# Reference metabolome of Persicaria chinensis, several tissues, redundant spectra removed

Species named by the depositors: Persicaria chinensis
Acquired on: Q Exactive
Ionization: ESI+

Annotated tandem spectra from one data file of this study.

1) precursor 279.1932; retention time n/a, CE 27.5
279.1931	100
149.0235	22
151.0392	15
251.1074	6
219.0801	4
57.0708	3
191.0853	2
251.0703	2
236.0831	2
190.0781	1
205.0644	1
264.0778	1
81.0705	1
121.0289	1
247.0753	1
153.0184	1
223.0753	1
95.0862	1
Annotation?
Unassigned.

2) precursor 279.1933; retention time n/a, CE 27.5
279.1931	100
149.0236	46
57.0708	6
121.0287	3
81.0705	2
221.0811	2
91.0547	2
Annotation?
Unassigned.

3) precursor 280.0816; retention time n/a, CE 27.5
147.0442	100	C9H7O2+
119.0495	29	C8H7O+
91.0549	12	C7H7+
Which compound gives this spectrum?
Composition C13H14NO6+; not identified further. Class: Carboxylic acids and derivatives. Confidence 0.99.

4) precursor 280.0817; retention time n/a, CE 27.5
147.0441	100	C9H7O2+
119.0495	28	C8H7O+
91.0548	11	C7H7+
What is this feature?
Composition C13H14NO6+; not identified further. Class: Carboxylic acids and derivatives. Confidence 0.99.

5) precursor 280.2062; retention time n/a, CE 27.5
105.0704	100	C8H9+
280.2061	85	C20H26N+ precursor
79.0549	8	C6H7+
176.1436	6	C12H18N+
103.0548	5	C8H7+
Identity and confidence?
Composition C20H26N+; not identified further. Confidence 0.99.

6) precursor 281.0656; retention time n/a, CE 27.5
153.0183	100	C7H5O4+
143.0340	8	C6H7O4+
79.0185	7	C5H3O+
111.0444	4	C6H7O2+
What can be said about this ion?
C13H13O7+; most likely C13H12O7 as [M+H]+. No structure assigned. Confidence 0.76.

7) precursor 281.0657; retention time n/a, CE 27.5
153.0184	100	C7H5O4+
143.0340	9	C6H7O4+
79.0186	7	C5H3O+
111.0445	5	C6H7O2+
Best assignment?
C13H13O7+; most likely C13H12O7 as [M+H]+. No structure assigned. Confidence 0.76.

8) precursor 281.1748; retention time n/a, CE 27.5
79.0550	100	C6H7+
67.0551	86	C5H7+
91.0548	74	C7H7+
93.0705	72	C7H9+
81.0706	71	C6H9+
105.0704	53	C8H9+
95.0861	42	C7H11+
147.1169	41	C11H15+
281.1737	39	C16H25O4+ precursor
55.0552	34	C4H7+
83.0498	33	C5H7O+
119.0859	31	C9H11+
57.0344	30	C3H5O+
171.1171	27	C13H15+
95.0497	27	C6H7O+
107.0860	26	C8H11+
129.0701	20	C10H9+
69.0707	20	C5H9+
Best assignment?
Composition C16H25O4+; not identified further. Confidence 1.00.

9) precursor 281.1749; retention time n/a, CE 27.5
79.0550	100	C6H7+
67.0551	85	C5H7+
81.0707	73	C6H9+
93.0705	72	C7H9+
91.0549	70	C7H7+
105.0704	59	C8H9+
95.0862	37	C7H11+
83.0499	34	C5H7O+
55.0552	34	C4H7+
119.0861	32	C9H11+
57.0344	32	C3H5O+
147.1171	31	C11H15+
171.1174	31	C13H15+
281.1758	28	C16H25O4+ precursor
95.0497	27	C6H7O+
129.0700	23	C10H9+
107.0862	22	C8H11+
69.0707	18	C5H9+
Which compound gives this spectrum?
Composition C16H25O4+; not identified further. Confidence 1.00.

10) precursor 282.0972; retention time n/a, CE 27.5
150.0914	100	C9H12NO+
236.0917	80	C12H14NO4+ (loss of CH2O2)
176.0707	34	C10H10NO2+
218.0812	27	C12H12NO3+ (loss of CH2O2 + H2O)
148.0757	27	C9H10NO+
121.0650	21	C8H9O+
118.0654	19	C8H8N+
133.0650	7	C9H9O+
135.0680	5
137.0601	5	C8H9O2+
158.0599	5	C10H8NO+
91.0547	5	C7H7+
Identity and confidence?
C13H16NO6+; most likely C13H15NO6 as [M+H]+. No structure assigned. Class: Carboxylic acids and derivatives. Confidence 0.99.
Candidates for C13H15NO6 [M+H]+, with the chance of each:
21% COc1ccc(CC(NC(=O)CC(=O)O)C(=O)O)cc1 (in silico)
79% none of these

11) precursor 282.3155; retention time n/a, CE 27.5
282.3154	100	C19H40N+ precursor
69.0707	17	C5H9+
55.0551	16	C4H7+
58.0660	12	C3H8N+
83.0862	10	C6H11+
97.1017	6	C7H13+
57.0708	5	C4H9+
71.0864	3	C5H11+
212.2377	2	C14H30N+ (loss of C5H10)
85.1018	2	C6H13+
67.0550	1	C5H7+
95.0860	1	C7H11+
111.1171	1	C8H15+
208.2063	1
81.0705	1	C6H9+
264.2328	1
72.0814	1	C4H10N+
What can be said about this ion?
C19H40N+; most likely C19H39N as [M+H]+. No structure assigned. Confidence 0.91.
Candidates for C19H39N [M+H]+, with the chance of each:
30% 2-methyl-6-tridecylpiperidine, CCCCCCCCCCCCCC1CCCC(C)N1
9% nonadec-7-en-1-amine, CCCCCCCCCCCC=CCCCCCCN
61% none of these

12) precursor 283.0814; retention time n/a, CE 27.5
121.0287	100	C7H5O2+
81.0342	16	C5H5O+
265.0707	10	C13H13O6+ (loss of H2O)
109.0288	7	C6H5O2+
69.0343	6	C4H5O+
139.0390	5	C7H7O3+
85.0291	5	C4H5O2+
95.0497	4
Which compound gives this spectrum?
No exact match. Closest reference: Glucopyranose, 1-O-[(2E)-3-(2-hydroxyphenyl)-1-oxo-2-propen-1-yl]-, O=C(C=Cc1ccccc1O)OC1OC(CO)C(O)C(O)C1O ([M+H-H2O]+ 309.0969), shifted by -26.0157 (-C2H2). That gives C13H15O7+. Treat the relationship as a lead only.

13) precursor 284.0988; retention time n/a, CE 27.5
152.0568	100	C5H6N5O+
153.0409	9	C5H5N4O2+
261.0306	8
135.0305	5	C5H3N4O+
What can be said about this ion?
C10H14N5O5+; most likely C10H13N5O5 as [M+H]+. No structure assigned. Class: Purine nucleosides. Confidence 0.99.
Candidates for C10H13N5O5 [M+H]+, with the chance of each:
43% Guanosine, Nc1nc2c(ncn2C2OC(CO)C(O)C2O)c(=O)[nH]1
57% none of these

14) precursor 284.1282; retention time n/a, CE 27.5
163.0390	100	C9H7O3+
105.0703	49	C8H9+
284.1282	35	C17H18NO3+ precursor
135.0442	18	C8H7O2+
145.0285	14	C9H5O2+
117.0339	9	C8H5O+
79.0549	6	C6H7+
89.0392	5	C7H5+
Which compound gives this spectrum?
Composition C17H18NO3+; not identified further. Class: Cinnamic acids and derivatives. Confidence 1.00.

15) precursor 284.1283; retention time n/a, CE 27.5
163.0391	100	C9H7O3+
105.0703	46	C8H9+
284.1283	28	C17H18NO3+ precursor
135.0442	19	C8H7O2+
145.0285	15	C9H5O2+
117.0338	10	C8H5O+
89.0392	6	C7H5+
79.0550	6	C6H7+
Identity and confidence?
Composition C17H18NO3+; not identified further. Confidence 1.00.

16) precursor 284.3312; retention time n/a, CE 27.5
284.3311	100	C19H42N+ precursor
60.0816	25	C3H10N+
57.0708	6	C4H9+
58.0660	2	C3H8N+
85.1017	1	C6H13+
What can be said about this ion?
C19H42N+; most likely C19H42N as [M]+. No structure assigned. Class: Organonitrogen compounds. Confidence 1.00.
Candidates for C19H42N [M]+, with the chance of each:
18% cetrimonium, CCCCCCCCCCCCCCCC[N+](C)(C)C
82% none of these

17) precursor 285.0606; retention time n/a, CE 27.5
153.0184	100	C7H5O4+
143.0341	5	C6H7O4+
Identity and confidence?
Tentative composition C12H13O8+. Confidence 0.73.

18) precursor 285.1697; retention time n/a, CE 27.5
93.0706	100	C7H9+
217.1225	98	C14H17O2+ (loss of CH8O3)
147.1170	83	C11H15+
81.0707	68	C6H9+
91.0548	60	C7H7+
105.0704	58	C8H9+
121.0650	55	C8H9O+
193.1223	53	C12H17O2+ (loss of C3H8O3)
119.0860	45	C9H11+
107.0859	43	C8H11+
235.1332	42	C14H19O3+ (loss of CH6O2)
67.0551	40	C5H7+
175.1113	37	C12H15O+
165.1270	35	C11H17O+
189.1266	35
81.0341	34	C5H5O+
79.0549	33	C6H7+
199.1121	28	C14H15O+ (loss of CH10O4)
Best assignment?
Composition C15H25O5+; not identified further. Confidence 1.00.

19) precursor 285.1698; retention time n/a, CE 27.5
147.1169	100	C11H15+
93.0704	92	C7H9+
193.1225	83	C12H17O2+ (loss of C3H8O3)
165.1277	66	C11H17O+
175.1121	60	C12H15O+
105.0703	56	C8H9+
81.0706	54	C6H9+
119.0859	52	C9H11+
157.0860	48	C8H13O3+
217.1221	47	C14H17O2+ (loss of CH8O3)
107.0860	47	C8H11+
125.0963	46	C8H13O+
235.1333	43	C14H19O3+ (loss of CH6O2)
111.0810	35	C7H11O+
91.0548	33	C7H7+
83.0864	32	C6H11+
95.0862	32	C7H11+
97.0653	32	C6H9O+
Which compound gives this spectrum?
C15H25O5+; most likely C15H24O5 as [M+H]+. No structure assigned. Confidence 0.79.

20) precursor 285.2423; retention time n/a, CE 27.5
81.0706	100	C6H9+
69.0707	92	C5H9+
95.0861	90	C7H11+
55.0551	69	C4H7+
67.0551	63	C5H7+
83.0862	56	C6H11+
97.1018	50	C7H13+
217.1952	50	C16H25+ (loss of CH8O3)
93.0704	42	C7H9+
121.1015	37	C9H13+
235.2056	36	C16H27O+ (loss of CH6O2)
135.1168	35	C10H15+
109.1016	34	C8H13+
79.0550	32	C6H7+
107.0860	29	C8H11+
91.0549	23	C7H7+
111.1171	23	C8H15+
105.0702	22	C8H9+
What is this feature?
Composition C17H33O3+; not identified further. Confidence 0.99.

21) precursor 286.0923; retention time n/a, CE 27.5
124.0396	100	C6H6NO2+
286.0922	36	C12H16NO7+ precursor
106.0292	12	C6H4NO+
250.0707	4	C12H12NO5+ (loss of 2 H2O)
Which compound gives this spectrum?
Composition C12H16NO7+; not identified further. Class: Pyridines and derivatives. Confidence 1.00.
Candidates, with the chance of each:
25% Buchananine, O=C(OCC1OC(O)C(O)C(O)C1O)c1cccnc1 as [M+H]+
6% O=CC(O)C(O)C(O)C(O)COC(=O)c1ccncc1 as [M+H]+
5% O=CC(O)C(O)C(O)C(O)COC(=O)c1cccnc1 as [M+H]+
3% N-Glucosylnicotinate, O=C(O)c1ccc[n+](C2OC(CO)C(O)C(O)C2O)c1 as [M]+
61% none of these

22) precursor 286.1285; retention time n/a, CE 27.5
106.0656	100	C7H8N+
118.0654	21	C8H8N+
130.0655	5	C9H8N+
85.0291	4	C4H5O2+
Identity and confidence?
C13H20NO6+; most likely C13H19NO6 as [M+H]+. No structure assigned. Confidence 0.97.
Candidates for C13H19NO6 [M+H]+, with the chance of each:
24% Nc1ccccc1COC1OC(CO)C(O)C(O)C1O
9% OCc1ccccc1NC1OC(CO)C(O)C(O)C1O (in silico)
67% none of these

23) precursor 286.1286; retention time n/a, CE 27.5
106.0656	100	C7H8N+
118.0655	22	C8H8N+
91.0547	5	C7H7+
Best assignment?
C13H20NO6+; most likely C13H19NO6 as [M+H]+. No structure assigned. Confidence 0.97.
Candidates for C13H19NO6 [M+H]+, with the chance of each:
24% Nc1ccccc1COC1OC(CO)C(O)C(O)C1O
9% OCc1ccccc1NC1OC(CO)C(O)C(O)C1O (in silico)
67% none of these

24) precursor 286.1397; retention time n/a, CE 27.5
124.0395	100	C6H6NO2+
70.0659	69	C4H8N+
84.0451	67	C4H6NO+
116.0709	51	C5H10NO2+
171.0766	16	C7H11N2O3+
143.0815	11	C6H11N2O2+
123.0444	11	C7H7O2+
187.1078	9	C8H15N2O3+ (loss of C4H5NO2)
106.0291	7	C6H4NO+
60.0452	7	C2H6NO+
110.0716	4	C5H8N3+
68.9979	4	C3HO2+
165.0544	4	C9H9O3+
Identity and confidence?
C12H20N3O5+; most likely C12H19N3O5 as [M+H]+. No structure assigned. Confidence 1.00.
Candidates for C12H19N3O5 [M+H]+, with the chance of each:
19% CC(=O)NC(CCC(N)=O)C(=O)N1CCCC1C(=O)O (in silico)
81% none of these

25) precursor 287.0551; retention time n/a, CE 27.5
287.0550	100	C15H11O6+ precursor
199.0391	31	C12H7O3+ (loss of C3H4O3)
68.9979	31	C3HO2+
245.0446	25	C13H9O5+ (loss of C2H2O)
171.0442	21	C11H7O2+
213.0547	17	C13H9O3+ (loss of C2H2O3)
217.0497	14	C12H9O4+ (loss of C3H2O2)
241.0496	13	C14H9O4+ (loss of CH2O2)
201.0547	11	C12H9O3+ (loss of C3H2O3)
219.0652	11
269.0445	9	C15H9O5+ (loss of H2O)
111.0081	9	C5H3O3+
203.0340	9	C11H7O4+ (loss of C4H4O2)
173.0596	8	C11H9O2+
227.0340	7	C13H7O4+ (loss of C2H4O2)
175.0392	6	C10H7O3+
185.0598	6	C12H9O2+
145.0651	4
What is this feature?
Composition C15H11O6+; not identified further. Confidence 1.00.

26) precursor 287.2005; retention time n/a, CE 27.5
287.2011	100	C19H27O2+ precursor
69.0707	31	C5H9+
119.0859	28	C9H11+
133.1013	25	C10H13+
105.0703	20	C8H9+
145.1013	20	C11H13+
175.1482	19	C13H19+
161.1328	19	C12H17+
201.1636	19	C15H21+ (loss of C4H6O2)
109.1016	18	C8H13+
95.0862	17	C7H11+
159.1175	17	C12H15+
81.0707	15	C6H9+
147.1168	15	C11H15+
107.0861	15	C8H11+
113.0601	13	C6H9O2+
123.1171	12	C9H15+
67.0552	12	C5H7+
Annotation?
Composition C19H27O2+; not identified further. Confidence 1.00.

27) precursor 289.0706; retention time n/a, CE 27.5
243.0653	100	C14H11O4+ (loss of CH2O2)
215.0703	72	C13H11O3+ (loss of C2H2O3)
149.0234	67	C8H5O3+
271.0601	33	C15H11O5+ (loss of H2O)
107.0495	21	C7H7O+
153.0183	17	C7H5O4+
139.0390	16	C7H7O3+
135.0443	14	C8H7O2+
121.0285	9	C7H5O2+
123.0442	8	C7H7O2+
197.0588	7
169.0648	7	C12H9O+
127.0391	6	C6H7O3+
68.9981	5	C3HO2+
91.0549	5
141.0700	5
244.0692	5
289.0697	5	C15H13O6+ precursor
What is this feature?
C15H12O6, [M+H]+: Dihydrokaempferol or an isomer (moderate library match). O=C1c2c(O)cc(O)cc2OC(c2ccc(O)cc2)C1O Ambiguous: Maesopsin (O=C1c2c(O)cc(O)cc2OC1(O)Cc1ccc(O)cc1) fits too.

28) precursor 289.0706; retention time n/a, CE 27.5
139.0390	100	C7H7O3+
135.0442	32	C8H7O2+
123.0443	26	C7H7O2+
289.0706	21	C15H13O6+ precursor
163.0390	19	C9H7O3+
127.0392	18	C6H7O3+
243.0653	15	C14H11O4+ (loss of CH2O2)
151.0390	15	C8H7O3+
149.0232	12	C8H5O3+
215.0700	11	C13H11O3+ (loss of C2H2O3)
271.0598	10	C15H11O5+ (loss of H2O)
205.0494	10	C11H9O4+ (loss of C4H4O2)
111.0442	5	C6H7O2+
179.0344	4	C9H7O4+
107.0498	4	C7H7O+
Identity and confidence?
C15H13O6+; most likely C15H12O6 as [M+H]+. No structure assigned. Confidence 0.95.
Candidates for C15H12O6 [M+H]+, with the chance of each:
13% O=C1Cc2c(O)cc(O)cc2OC1c1ccc(O)c(O)c1
6% 2-(3,4-dihydroxyphenyl)-4H-chromene-4,5,7-triol, Oc1cc(O)c2c(c1)OC(c1ccc(O)c(O)c1)=CC2O
3% 4-(5,7-dihydroxy-2H-chromen-3-yl)benzene-1,2,3-triol, Oc1cc(O)c2c(c1)OCC(c1ccc(O)c(O)c1O)=C2
78% none of these

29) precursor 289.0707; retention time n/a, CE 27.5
135.0441	100	C8H7O2+
139.0390	56	C7H7O3+
123.0443	50	C7H7O2+
111.0444	25	C6H7O2+
151.0390	21	C8H7O3+
163.0390	20	C9H7O3+
289.0684	15	C15H13O6+ precursor
127.0392	14	C6H7O3+
107.0496	11	C7H7O+
149.0234	10	C8H5O3+
93.0341	9	C6H5O+
261.0761	7	C14H13O5+ (loss of CO)
271.0600	7	C15H11O5+ (loss of H2O)
65.0394	6	C5H5+
259.0601	6	C14H11O5+ (loss of CH2O)
243.0649	5	C14H11O4+ (loss of CH2O2)
153.0180	4	C7H5O4+
215.0715	4	C13H11O3+ (loss of C2H2O3)
Annotation?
C15H13O6+; most likely C15H12O6 as [M+H]+. No structure assigned. Confidence 0.97.
Candidates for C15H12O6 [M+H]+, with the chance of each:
11% 2-(3,4-dihydroxyphenyl)-2H-chromene-3,5,7-triol, OC1=Cc2c(O)cc(O)cc2OC1c1ccc(O)c(O)c1
3% O=C1Oc2cc(O)cc(O)c2CC1c1ccc(O)cc1O
3% 2-(2,6-dihydroxyphenyl)-5,7-dihydroxy-4H-chromen-3-one, O=C1Cc2c(O)cc(O)cc2OC1c1c(O)cccc1O
83% none of these
